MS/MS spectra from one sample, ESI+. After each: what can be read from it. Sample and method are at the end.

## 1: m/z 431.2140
70.0655:71 C4H8N+
71.0689:4
86.0966:11 C5H12N+
91.8885:3
185.0929:2
201.1241:26 C9H17N2O3+
203.1033:100 C8H15N2O4+
204.1068:10
229.1187:3
Annotation: Ion C18H31N4O8+, likely [M+H]+ of C18H30N4O8; structure open. Likely class: Polypeptides. (p = 1.00). RT 67 s.
Ranked candidates for C18H30N4O8 [M+H]+: CCC(C)C(NC(=O)C(N)CC(=O)O)C(=O)N1CCCC1C(=O)NC(CO)C(=O)O (in silico) (0.11) | CC(C)CC(NC(=O)C(N)CC(=O)O)C(=O)N1CCCC1C(=O)NC(CO)C(=O)O (in silico) (0.06) | something else (0.83)

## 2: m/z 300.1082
57.0340:14 C3H5O+
71.0495:11 C4H7O+
73.0287:8 C3H5O2+
75.0443:100 C3H7O2+
84.0810:7 C5H10N+
85.0286:16 C4H5O2+
86.0967:6 C5H12N+
89.0598:22 C4H9O2+
121.1014:5 C9H13+
129.0552:5 C6H9O3+
133.0863:10 C6H13O3+
136.0398:20 C7H6NO2+
153.0425:5
154.0502:48 C7H8NO3+
166.0502:13 C8H8NO3+
233.2566:5
282.0970:8 C13H16NO6+ (loss of H2O)
283.0720:11
283.1760:7
Annotation: Ion C13H18NO7+, likely [M+H]+ of C13H17NO7; structure open. (p = 0.98). RT 69 s.

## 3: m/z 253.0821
54.0445:3
72.0447:24 C3H6NO+
75.0589:3
81.0702:4
87.0442:24 C4H7O2+
98.0605:5 C5H8NO+
100.0394:100 C4H6NO2+
105.0700:5 C8H9+
110.0604:4 C6H8NO+
124.9233:3
133.1020:3
136.0766:4 C8H10NO+
138.0744:4
139.0763:4
139.1678:3
154.0502:29 C7H8NO3+ (loss of C4H5NO2)
193.0874:5
202.9418:5
205.1701:4
211.0724:6 C9H11N2O4+ (loss of C2H2O)
236.0917:4
Annotation: Ion C11H13N2O5+, likely [M+H]+ of C11H12N2O5; structure open. (p = 0.97). RT 70 s.
Ranked candidates for C11H12N2O5 [M+H]+: 5-[(2-acetamidoacetyl)amino]-2-hydroxybenzoic acid, CC(=O)NCC(=O)Nc1ccc(O)c(C(=O)O)c1 (0.25) | 2-[(2-acetamidoacetyl)amino]-5-hydroxybenzoic acid, CC(=O)NCC(=O)Nc1ccc(O)cc1C(=O)O (0.04) | something else (0.71)

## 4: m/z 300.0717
69.0705:3
70.0656:5 C4H8N+
73.0288:5 C3H5O2+
75.0444:34 C3H7O2+
84.0811:9 C5H10N+
85.0288:10 C4H5O2+
86.0967:3
89.0599:12 C4H9O2+
92.1028:4
123.9042:3
128.0978:4
133.0865:9
136.0400:6 C7H6NO2+
148.0399:7 C8H6NO2+
154.0501:23 C7H8NO3+
166.0502:100 C8H8NO3+
167.0540:8
177.1122:4
178.0498:4 C9H8NO3+
197.0964:3
236.0561:4 C11H10NO5+ (loss of CH2O2 + H2O)
243.8057:3
254.0662:17 C11H12NO6+ (loss of CH2O2)
257.8097:3
265.1436:4
283.0719:6
283.1755:8
300.0712:5 precursor
Annotation: Ion C12H14NO8+, likely [M+H]+ of C12H13NO8; structure open. (p = 0.96). RT 73 s.

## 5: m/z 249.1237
86.8792:4
89.0147:3
91.0542:4
91.8889:4
130.0656:5 C9H8N+
144.0812:32 C10H10N+
154.0659:4 C11H8N+ (loss of C2H9NO3)
158.0967:63 C11H12N+ (loss of C2H5NO3)
159.0998:6
168.0810:21 C12H10N+ (loss of CH7NO3)
172.0760:40 C11H10NO+ (loss of C2H7NO2)
173.0796:5
188.0713:17 C11H10NO2+ (loss of C2H7NO)
192.9112:7
196.0765:9 C13H10NO+ (loss of 2 H2O + NH3)
202.0866:5 C12H12NO2+ (loss of CH5NO)
208.9445:7
214.0869:45 C13H12NO2+ (loss of H2O + NH3)
215.0901:9
225.9800:6
226.9235:9
231.1129:30 C13H15N2O2+ (loss of H2O)
232.0971:100 C13H14NO3+ (loss of NH3)
233.1012:6
249.1238:10 precursor
Annotation: Ion C13H17N2O3+, likely [M+H]+ of C13H16N2O3; structure open. (p = 0.79). RT 74 s.
Ranked candidates for C13H16N2O3 [M+H]+: 2-amino-3-[2-(2-hydroxyethyl)-1H-indol-3-yl]propanoic acid, NC(Cc1c(CCO)[nH]c2ccccc12)C(=O)O (0.19) | NC(CC12OCCC1Nc1ccccc12)C(=O)O (0.03) | NC(CC12CCOC1Nc1ccccc12)C(=O)O (0.03) | something else (0.75)

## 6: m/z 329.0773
293.0558:22 C16H9N2O4+ (loss of 2 H2O)
294.0596:4
311.0665:100 C16H11N2O5+ (loss of H2O)
312.0699:17
329.0771:33 precursor
Annotation: Ion C16H13N2O6+, likely [M+H]+ of C16H12N2O6; structure open. (p = 0.94). RT 76 s.
Ranked candidates for C16H12N2O6 [M+H]+: Actinocin, Cc1c2oc3c(C)ccc(C(=O)O)c3nc-2c(C(=O)O)c(N)c1=O (0.16) | O=C(O)c1cccc(N=CC=Nc2cccc(C(=O)O)c2O)c1O (0.10) | O=C(O)c1cc(N=CC=Nc2ccc(O)c(C(=O)O)c2)ccc1O (0.05) | O=C(O)c1ccc(N=CC=Nc2ccc(C(=O)O)c(O)c2)cc1O (0.04) | something else (0.65)

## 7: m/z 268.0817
57.0704:8 C4H9+
88.0218:7
95.0129:5 C5H3O2+
136.0761:6 C8H10NO+
146.0606:7 C9H8NO+
149.9435:5
153.0423:35 C7H7NO3+•
154.0507:7 C7H8NO3+
162.0553:10 C9H8NO2+
172.0396:31 C10H6NO2+ (loss of C2H8O4)
190.0504:90 C10H8NO3+ (loss of C2H6O3)
191.0536:7
214.0503:17 C12H8NO3+ (loss of 3 H2O)
232.0608:45 C12H10NO4+ (loss of 2 H2O)
233.0647:7
250.0712:100 C12H12NO5+ (loss of H2O)
250.1075:8
251.0744:17
268.0819:61 precursor
Annotation: Ion C12H14NO6+, likely [M+H]+ of C12H13NO6; structure open. (p = 0.85). RT 82 s.

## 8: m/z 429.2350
59.9845:2
62.9935:2
70.0655:53 C4H8N+
72.0811:15 C4H10N+
78.8874:2
108.8638:2
113.0875:3
169.0976:6 C8H13N2O2+
187.1084:4
201.9517:3
215.1031:3
215.1393:100 C10H19N2O3+
216.1427:10
243.2907:3
Annotation: Ion C19H33N4O7+, likely [M+H]+ of C19H32N4O7; structure open. Likely class: Polypeptides. (p = 0.99). RT 86 s.
Ranked candidates for C19H32N4O7 [M+H]+: CC(C)C(N)C(=O)NC(CC(=O)O)C(=O)N1CCCC1C(=O)NC(C(=O)O)C(C)C (in silico) (0.22) | something else (0.78)

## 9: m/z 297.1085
56.0500:2
74.0604:100 C3H8NO+
87.0443:4
98.0602:2
116.0708:25 C5H10NO2+
117.0742:2
126.0553:6 C6H8NO2+
144.0659:25 C6H10NO3+
154.0502:2
Annotation: Ion C13H17N2O6+, likely [M+H]+ of C13H16N2O6; structure open. (p = 0.97). RT 93 s.

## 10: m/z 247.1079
57.0781:4
60.0813:43 C3H10N+
61.9515:4
79.0760:4
84.0448:6 C4H6NO+
84.9601:4
86.0965:8
124.0873:4
130.0656:5 C9H8N+
144.0813:21 C10H10N+
146.0604:57 C9H8NO+
147.0641:5
156.0810:73 C11H10N+ (loss of C2H5NO3)
157.0846:12
160.0759:5 C10H10NO+ (loss of C3H5NO2)
170.0604:11 C11H8NO+ (loss of C2H7NO2)
174.0916:15 C11H12NO+ (loss of C2H3NO2)
184.0761:11 C12H10NO+ (loss of CH5NO2)
186.8290:4
188.0711:100 C11H10NO2+ (loss of C2H5NO)
189.0746:10
196.9333:5
202.0870:9 C12H12NO2+ (loss of CH3NO)
224.9274:32
229.0970:7 C13H13N2O2+ (loss of H2O)
230.0815:18 C13H12NO3+ (loss of NH3)
231.0853:6
247.1077:9 precursor
Annotation: Ion C13H15N2O3+, likely [M+H]+ of C13H14N2O3; structure open. (p = 0.81). RT 99 s.

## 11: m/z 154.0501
67.0546:1
72.9374:5
80.0496:1 C5H6N+ (loss of C2H2O3)
81.0701:1
85.9456:1
90.9478:1
95.0492:1 C6H7O+ (loss of CHNO2)
95.0856:1
103.9561:1
108.0445:8 C6H6NO+ (loss of CH2O2)
108.0808:1
109.0651:1
109.1015:1
111.0442:1
112.0758:1
113.9639:12
114.0551:1
119.9513:1
126.0554:2 C6H8NO2+ (loss of CO)
126.9724:1
130.0172:1
131.9746:4
136.0397:30 C7H6NO2+ (loss of H2O)
136.0760:1
137.0429:2
137.0601:1
149.9617:2
154.0501:100 precursor
Annotation: Ion C7H8NO3+, likely [M+H]+ of C7H7NO3; structure open. Likely class: Benzene and substituted derivatives. (p = 0.96). RT 100 s.
Ranked candidates for C7H7NO3 [M+H]+: 5-Aminosalicylic acid, Nc1ccc(O)c(C(=O)O)c1 (0.32) | Iso-maleimycin, O=C1NC(=O)C2=C1CC(O)C2 (0.06) | 2-Amino-5-hydroxybenzoic acid, Nc1ccc(O)cc1C(=O)O (0.06) | 3-Hydroxyanthranilic acid, Nc1c(O)cccc1C(=O)O (0.06) | something else (0.50)

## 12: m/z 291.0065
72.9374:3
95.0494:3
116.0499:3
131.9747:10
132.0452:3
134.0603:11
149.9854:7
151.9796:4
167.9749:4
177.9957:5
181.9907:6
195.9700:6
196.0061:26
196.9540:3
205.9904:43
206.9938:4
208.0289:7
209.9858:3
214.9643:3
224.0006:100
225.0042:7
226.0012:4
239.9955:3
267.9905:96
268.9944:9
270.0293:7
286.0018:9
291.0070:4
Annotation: No confident match or formula. RT 110 s.

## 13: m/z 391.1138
57.0704:6 C4H9+
71.0859:6 C5H11+
72.0811:2
136.0398:9 C7H6NO2+
149.0236:48 C8H5O3+
150.0270:3
152.0710:3
167.0342:4 C8H7O4+
178.0502:45 C9H8NO3+
179.0536:4
196.0611:100 C9H10NO4+
197.0645:10
Annotation: The ion is C18H19N2O8+. Likely class: Benzene and substituted derivatives. (p = 1.00). RT 113 s.

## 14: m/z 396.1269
56.0720:3
57.0341:4 C3H5O+
74.0605:5 C3H8NO+
97.0283:4 C5H5O2+
120.0812:6 C8H10N+
121.9027:5
136.0759:6 C8H10NO+
159.1613:4
168.1387:6 C10H18NO+
187.0957:4
201.0739:100 C7H14NaO5+
202.0773:6
203.1033:15
207.0767:13
208.0164:4
231.0984:6
251.1023:9
273.3381:4
300.0975:9
396.1255:6 precursor
Annotation: The ion is C16H23NNaO9+. Another ion of the same compound would help confirm this. (p = 0.91). RT 115 s.

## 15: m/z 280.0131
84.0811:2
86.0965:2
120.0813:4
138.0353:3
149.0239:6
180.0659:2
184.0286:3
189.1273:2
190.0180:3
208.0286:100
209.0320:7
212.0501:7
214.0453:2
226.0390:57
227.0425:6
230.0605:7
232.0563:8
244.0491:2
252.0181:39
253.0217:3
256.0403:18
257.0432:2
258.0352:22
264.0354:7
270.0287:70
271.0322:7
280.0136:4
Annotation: Not annotated. RT 116 s.

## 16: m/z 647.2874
64.9989:5
70.0655:47 C4H8N+
85.0286:5 C4H5O2+
86.0966:6 C5H12N+
90.0060:4
97.9866:5 C3NO3+
118.0884:4
122.1439:5
137.8665:4
171.0768:7 C7H11N2O3+
174.0617:5
201.1240:58 C9H17N2O3+
202.1273:5
209.2295:4
229.1186:15 C10H17N2O4+
231.0978:100 C9H15N2O5+
232.1013:5
271.7721:5
274.0000:7
280.1290:7 C13H18N3O4+
298.1394:9
332.1445:6
383.1583:5
395.9487:6
399.1881:6
Annotation: Ion C26H43N6O13+, likely [M+H]+ of C26H42N6O13; structure open. Likely class: Polypeptides. (p = 0.97). RT 117 s.
Ranked candidates for C26H42N6O13 [M+H]+: CC(C)CC(NC(=O)C(N)CC(=O)O)C(=O)NC(CO)C(=O)NC(C(=O)N1CCCC1C(=O)NC(CC(=O)O)C(=O)O)C(C)O (in silico) (0.12) | something else (0.88)

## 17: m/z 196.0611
108.0445:6 C6H6NO+ (loss of C3H4O3)
110.0602:3
136.0397:55 C7H6NO2+ (loss of C2H4O2)
137.0431:4
152.0708:6 C8H10NO2+ (loss of CO2)
154.0501:7 C7H8NO3+ (loss of C2H2O)
178.0502:100 C9H8NO3+ (loss of H2O)
179.0536:10
196.0610:77 precursor
Annotation: The ion is C9H10NO4+. (p = 1.00). RT 124 s.

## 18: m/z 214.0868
70.0654:3
72.0811:5
83.0855:2
84.0810:4
88.0759:12
91.8878:2
91.8904:3
95.0496:2
97.0651:2
100.1123:4
103.0388:2
105.0701:4
108.0809:2
109.0648:2
137.0965:2
141.0554:2
151.1119:3
154.0654:44 C11H8N+ (loss of C2H4O2)
155.0693:5
165.9949:2
168.0810:100 C12H10N+ (loss of CH2O2)
169.0764:7
169.0844:15
170.0967:5 C12H12N+ (loss of CO2)
172.0759:7 C11H10NO+ (loss of C2H2O)
196.0763:10 C13H10NO+ (loss of H2O)
197.0803:3
214.0866:26 precursor
Annotation: The ion is C13H12NO2+. (p = 1.00). RT 124 s.

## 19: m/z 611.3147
58.0900:6
70.0655:14 C4H8N+
86.0967:7 C5H12N+
88.8890:5
110.0715:100 C5H8N3+
129.1029:6 C6H13N2O+
173.8029:5
177.0818:6
178.1344:23 C10H16N3+
194.7773:6
201.1238:8 C9H17N2O3+
221.8294:6
223.1556:41 C11H19N4O+
224.1592:12
234.2393:6
251.1503:40
304.3098:6
357.1621:6 C11H25N4O9+
357.8086:7
370.0009:6
410.3827:6
578.5873:7
Annotation: Ion C26H43N8O9+, likely [M+H]+ of C26H42N8O9; structure open. (p = 0.95). RT 125 s.

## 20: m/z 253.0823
101.0235:3
108.0446:2
136.0398:4 C7H6NO2+
154.0501:8 C7H8NO3+ (loss of C4H5NO2)
178.0502:100 C9H8NO3+ (loss of C2H5NO2)
179.0536:10
218.0450:18 C11H8NO4+ (loss of H2O + NH3)
236.0555:20 C11H10NO5+ (loss of NH3)
Annotation: The ion is C11H13N2O5+. (p = 1.00). RT 131 s.

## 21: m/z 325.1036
70.0655:2
84.0446:20 C4H6NO+
84.0811:3
110.0717:2
130.0503:100 C5H8NO3+
131.0536:6
154.0502:14 C7H8NO3+
172.0605:8 C7H10NO4+
220.0606:22 C11H10NO4+
225.1217:3
237.0878:3
265.0820:6 C12H13N2O5+ (loss of C2H4O2)
279.0988:2
325.1040:2 precursor
Annotation: Ion C14H17N2O7+, likely [M+H]+ of C14H16N2O7; structure open. Likely class: Carboxylic acids and derivatives. (p = 0.99). RT 131 s.
Ranked candidates for C14H16N2O7 [M+H]+: CC(=O)NC(CCC(=O)Nc1ccc(O)c(C(=O)O)c1)C(=O)O (in silico) (0.15) | CC(=O)NC(CCC(=O)Nc1cc(O)cc(C(=O)O)c1)C(=O)O (in silico) (0.03) | something else (0.82)

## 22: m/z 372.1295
59.0497:25 C3H7O+
72.0811:13 C4H10N+
86.0966:13 C5H12N+
87.0442:100 C4H7O2+
134.0605:47 C8H8NO+
160.0395:41 C9H6NO2+
162.0552:10 C9H8NO2+
164.0343:20 C8H6NO3+
178.0503:89 C9H8NO3+
194.0456:16 C9H8NO4+
208.0610:11 C10H10NO4+
218.0448:16
232.0609:22
236.0556:53 C11H10NO5+
236.0920:9 C12H14NO4+
238.0350:9 C10H8NO6+
248.0556:10
250.0712:28 C12H12NO5+
252.0866:9 C12H14NO5+
254.1024:30 C12H16NO5+
276.0869:19 C14H14NO5+ (loss of C2H8O4)
278.0661:9 C13H12NO6+ (loss of C3H10O3)
280.0815:13 C13H14NO6+ (loss of C3H8O3)
294.0979:19 C14H16NO6+ (loss of C2H6O3)
296.0764:10 C13H14NO7+ (loss of C3H8O2)
336.1082:14 C16H18NO7+ (loss of 2 H2O)
354.1190:39 C16H20NO8+ (loss of H2O)
372.1291:42 precursor
Annotation: The ion is C16H22NO9+. (p = 0.95). RT 133 s.

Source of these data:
Species: Homo sapiens
MS platform: Q Exactive
Preparation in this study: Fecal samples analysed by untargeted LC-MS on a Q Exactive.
Material: feces
Clinical group: inflammatory bowel disease
Title: IBD Stool Samples Metabolomics
